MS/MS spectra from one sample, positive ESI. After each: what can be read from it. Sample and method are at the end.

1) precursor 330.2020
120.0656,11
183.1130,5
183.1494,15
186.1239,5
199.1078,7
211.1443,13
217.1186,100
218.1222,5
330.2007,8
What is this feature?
Ion C15H28N3O5+, likely [M+H]+ of C15H27N3O5; structure open. Likely class: Carboxylic acids and derivatives. It comes off at 45 s.
Peak formulas, by exact mass: m/z 120.0656 C4H10NO3+; m/z 183.1130 C9H15N2O2+; m/z 183.1494 C10H19N2O+; m/z 186.1239 C8H16N3O2+; m/z 199.1078 C9H15N2O3+; m/z 211.1443 C11H19N2O2+; m/z 217.1186 C9H17N2O4+; m/z 330.2007 C15H28N3O5+ precursor
Possible structures for C15H27N3O5 [M+H]+ (probability): Ile-Pro-Thr, CCC(C)C(N)C(=O)N1CCCC1C(=O)NC(C(=O)O)C(C)O, p=0.30; Leu-Pro-Thr, CC(C)CC(N)C(=O)N1CCCC1C(=O)NC(C(=O)O)C(C)O, p=0.17; not listed, p=0.53

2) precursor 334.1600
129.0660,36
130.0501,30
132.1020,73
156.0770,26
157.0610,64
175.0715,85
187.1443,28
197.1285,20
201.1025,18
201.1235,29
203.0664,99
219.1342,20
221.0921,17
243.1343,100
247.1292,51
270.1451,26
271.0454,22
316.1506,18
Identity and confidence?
Ion C13H24N3O7+, likely [M+H]+ of C13H23N3O7; structure open. It comes off at 47 s.
Peak formulas, by exact mass: m/z 129.0660 C5H9N2O2+; m/z 130.0501 C5H8NO3+; m/z 132.1020 C6H14NO2+; m/z 156.0770 C6H10N3O2+; m/z 157.0610 C6H9N2O3+; m/z 175.0715 C6H11N2O4+; m/z 187.1443 C9H19N2O2+; m/z 197.1285 C10H17N2O2+; m/z 201.1025 C12H13N2O+; m/z 201.1235 C9H17N2O3+; m/z 203.0664 C7H11N2O5+; m/z 219.1342 C9H19N2O4+; m/z 221.0921 C11H13N2O3+; m/z 243.1343 C11H19N2O4+ (C2H5NO3 lost); m/z 247.1292 C10H19N2O5+ (C3H5NO2 lost); m/z 270.1451 C12H20N3O4+ (CH2O2 + H2O lost); m/z 316.1506 C13H22N3O6+ (H2O lost)

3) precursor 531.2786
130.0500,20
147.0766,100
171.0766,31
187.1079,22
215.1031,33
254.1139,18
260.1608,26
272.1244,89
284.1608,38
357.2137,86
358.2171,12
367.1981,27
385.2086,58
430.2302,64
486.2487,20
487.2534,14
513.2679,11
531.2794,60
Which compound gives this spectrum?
Ion C22H39N6O9+, likely [M+H]+ of C22H38N6O9; structure open. It comes off at 44 s.
Peak formulas, by exact mass: m/z 130.0500 C5H8NO3+; m/z 147.0766 C5H11N2O3+; m/z 171.0766 C7H11N2O3+; m/z 187.1079 C8H15N2O3+; m/z 215.1031 C9H15N2O4+; m/z 254.1139 C11H16N3O4+; m/z 260.1608 C11H22N3O4+; m/z 272.1244 C11H18N3O5+; m/z 284.1608 C13H22N3O4+; m/z 357.2137 C16H29N4O5+; m/z 367.1981 C17H27N4O5+; m/z 385.2086 C17H29N4O6+; m/z 430.2302 C18H32N5O7+; m/z 513.2679 C22H37N6O8+ (H2O lost); m/z 531.2794 C22H39N6O9+ precursor

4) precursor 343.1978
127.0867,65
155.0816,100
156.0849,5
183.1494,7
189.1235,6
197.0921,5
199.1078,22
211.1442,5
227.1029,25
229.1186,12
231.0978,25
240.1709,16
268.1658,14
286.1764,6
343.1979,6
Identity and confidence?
Ion C15H27N4O5+, likely [M+H]+ of C15H26N4O5; structure open. Likely class: Polypeptides. It comes off at 46 s.
Peak formulas, by exact mass: m/z 127.0867 C6H11N2O+; m/z 155.0816 C7H11N2O2+; m/z 183.1494 C10H19N2O+; m/z 189.1235 C8H17N2O3+; m/z 197.0921 C9H13N2O3+; m/z 199.1078 C9H15N2O3+; m/z 211.1442 C11H19N2O2+; m/z 227.1029 C10H15N2O4+; m/z 229.1186 C10H17N2O4+; m/z 231.0978 C9H15N2O5+; m/z 240.1709 C12H22N3O2+; m/z 268.1658 C13H22N3O3+ (C2H5NO2 lost); m/z 286.1764 C13H24N3O4+ (C2H3NO lost); m/z 343.1979 C15H27N4O5+ precursor

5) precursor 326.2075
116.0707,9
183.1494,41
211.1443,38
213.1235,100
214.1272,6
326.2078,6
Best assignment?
Ion C16H28N3O4+, likely [M+H]+ of C16H27N3O4; structure open. Likely class: Polypeptides. It comes off at 43 s.
Peak formulas, by exact mass: m/z 116.0707 C5H10NO2+; m/z 183.1494 C10H19N2O+; m/z 211.1443 C11H19N2O2+; m/z 213.1235 C10H17N2O3+; m/z 326.2078 C16H28N3O4+ precursor
Possible structures for C16H27N3O4 [M+H]+ (probability): Ile-Pro-Pro, CCC(C)C(N)C(=O)N1CCCC1C(=O)N1CCCC1C(=O)O, p=0.47; Leu-Pro-Pro, CC(C)CC(N)C(=O)N1CCCC1C(=O)N1CCCC1C(=O)O, p=0.32; not listed, p=0.21

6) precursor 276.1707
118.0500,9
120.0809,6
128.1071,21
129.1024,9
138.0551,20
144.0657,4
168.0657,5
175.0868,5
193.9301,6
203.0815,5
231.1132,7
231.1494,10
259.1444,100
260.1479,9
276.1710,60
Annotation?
Ion formula C15H22N3O2+; adduct and structure open. Likely class: Carboxylic acids and derivatives. Possibly formed in the source. It comes off at 45 s.
Peak formulas, by exact mass: m/z 120.0809 C8H10N+; m/z 128.1071 C7H14NO+; m/z 138.0551 C7H8NO2+; m/z 175.0868 C10H11N2O+; m/z 203.0815 C11H11N2O2+ (C4H11N lost); m/z 231.1132 C13H15N2O2+ (C2H7N lost); m/z 231.1494 C14H19N2O+ (CH3NO lost); m/z 259.1444 C15H19N2O2+ (NH3 lost); m/z 276.1710 C15H22N3O2+ precursor

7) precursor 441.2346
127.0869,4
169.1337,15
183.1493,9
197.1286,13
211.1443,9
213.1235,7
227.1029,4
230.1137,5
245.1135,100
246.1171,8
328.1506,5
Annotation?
Ion C20H33N4O7+, likely [M+H]+ of C20H32N4O7; structure open. It comes off at 53 s.
Peak formulas, by exact mass: m/z 127.0869 C6H11N2O+; m/z 169.1337 C9H17N2O+; m/z 183.1493 C10H19N2O+; m/z 197.1286 C10H17N2O2+; m/z 211.1443 C11H19N2O2+; m/z 213.1235 C10H17N2O3+; m/z 227.1029 C10H15N2O4+; m/z 230.1137 C9H16N3O4+; m/z 245.1135 C10H17N2O5+; m/z 328.1506 C14H22N3O6+

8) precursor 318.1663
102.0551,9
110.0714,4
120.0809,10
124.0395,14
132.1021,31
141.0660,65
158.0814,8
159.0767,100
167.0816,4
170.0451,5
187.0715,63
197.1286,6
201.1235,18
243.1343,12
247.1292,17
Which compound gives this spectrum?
Ion C13H24N3O6+, likely [M+H]+ of C13H23N3O6; structure open. It comes off at 49 s.
Peak formulas, by exact mass: m/z 102.0551 C4H8NO2+; m/z 110.0714 C5H8N3+; m/z 120.0809 C8H10N+; m/z 124.0395 C6H6NO2+; m/z 132.1021 C6H14NO2+; m/z 141.0660 C6H9N2O2+; m/z 158.0814 C7H12NO3+; m/z 159.0767 C6H11N2O3+; m/z 167.0816 C8H11N2O2+; m/z 170.0451 C7H8NO4+; m/z 187.0715 C7H11N2O4+; m/z 197.1286 C10H17N2O2+; m/z 201.1235 C9H17N2O3+; m/z 243.1343 C11H19N2O4+ (C2H5NO2 lost); m/z 247.1292 C10H19N2O5+ (C3H5NO lost)

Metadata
Source: Pseudomonas sp. GM24
Acquired on: Q Exactive
Run details: material: culture supernatant; strain: Pseudomonas sp. GM24; medium: R2A; extract: methanol-water (1:1); method: C18 reverse phase, positive mode, Q Exactive
Dataset: Populus trees 153 microbial isolates
Keywords: Populus tree, Plant-microbiome
